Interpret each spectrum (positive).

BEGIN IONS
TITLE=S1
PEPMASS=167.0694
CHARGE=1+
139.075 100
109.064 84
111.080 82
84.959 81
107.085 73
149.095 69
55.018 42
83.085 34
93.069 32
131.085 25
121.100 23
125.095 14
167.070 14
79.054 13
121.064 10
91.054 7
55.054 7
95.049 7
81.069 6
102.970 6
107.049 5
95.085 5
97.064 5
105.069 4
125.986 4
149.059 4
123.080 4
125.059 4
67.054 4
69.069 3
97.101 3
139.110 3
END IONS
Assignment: The ion is C9H11O3+. Elutes at 263 s.
Peaks:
55.018 C3H3O+
55.054 C4H7+
79.054 C6H7+
81.069 C6H9+
83.085 C6H11+
91.054 C7H7+
93.069 C7H9+
95.049 C6H7O+
95.085 C7H11+
97.064 C6H9O+
105.069 C8H9+
107.049 C7H7O+
109.064 C7H9O+
111.080 C7H11O+
121.064 C8H9O+
139.075 C8H11O2+
149.059 C9H9O2+
167.070 C9H11O3+ (precursor)

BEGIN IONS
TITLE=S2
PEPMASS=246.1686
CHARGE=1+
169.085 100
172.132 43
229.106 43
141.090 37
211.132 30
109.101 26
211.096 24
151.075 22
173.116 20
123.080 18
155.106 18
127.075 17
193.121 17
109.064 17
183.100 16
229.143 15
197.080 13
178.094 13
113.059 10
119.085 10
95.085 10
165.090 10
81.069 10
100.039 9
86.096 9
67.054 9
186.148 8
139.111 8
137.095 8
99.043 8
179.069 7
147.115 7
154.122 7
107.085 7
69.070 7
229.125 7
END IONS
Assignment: The ion is C12H24NO4+. Elutes at 263 s.
Peaks:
67.054 C5H7+
69.070 C5H9+
81.069 C6H9+
95.085 C7H11+
99.043 C5H7O2+
107.085 C8H11+
109.064 C7H9O+
109.101 C8H13+
113.059 C6H9O2+
119.085 C9H11+
123.080 C8H11O+
127.075 C7H11O2+
137.095 C9H13O+
139.111 C9H15O+
141.090 C8H13O2+
147.115 C11H15+
151.075 C9H11O2+
154.122 C9H16NO+
155.106 C9H15O2+
165.090 C10H13O2+
169.085 C9H13O3+
172.132 C9H18NO2+
173.116 C9H17O3+
183.100 C10H15O3+
186.148 C10H20NO2+
193.121 C12H17O2+
211.132 C12H19O3+
229.143 C12H21O4+

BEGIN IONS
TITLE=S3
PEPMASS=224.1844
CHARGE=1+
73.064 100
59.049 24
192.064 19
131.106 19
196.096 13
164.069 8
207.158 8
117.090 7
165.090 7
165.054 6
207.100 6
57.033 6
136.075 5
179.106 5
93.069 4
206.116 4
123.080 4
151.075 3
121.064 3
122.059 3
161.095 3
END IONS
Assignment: C10H26NO4+; most likely C10H22O4 as [M+NH4]+. No structure assigned. Likely class: Organooxygen compounds. Elutes at 264 s.
Peaks:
57.033 C3H5O+
59.049 C3H7O+
73.064 C4H9O+
93.069 C7H9+
117.090 C6H13O2+
123.080 C8H11O+
131.106 C7H15O2+
207.158 C10H23O4+

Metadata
Listed for the study as a whole: environmental samples, Synechococcus
Mass spectrometer: Q Exactive Plus
Preparation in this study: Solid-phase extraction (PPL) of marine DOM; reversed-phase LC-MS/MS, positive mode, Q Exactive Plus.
This injection: material: marine dissolved organic matter mixed with algal extract; method: positive mode MS2, Q Exactive Plus
Study: DOM Inter-Laboratory-LCMS-2021-Lab030
Repository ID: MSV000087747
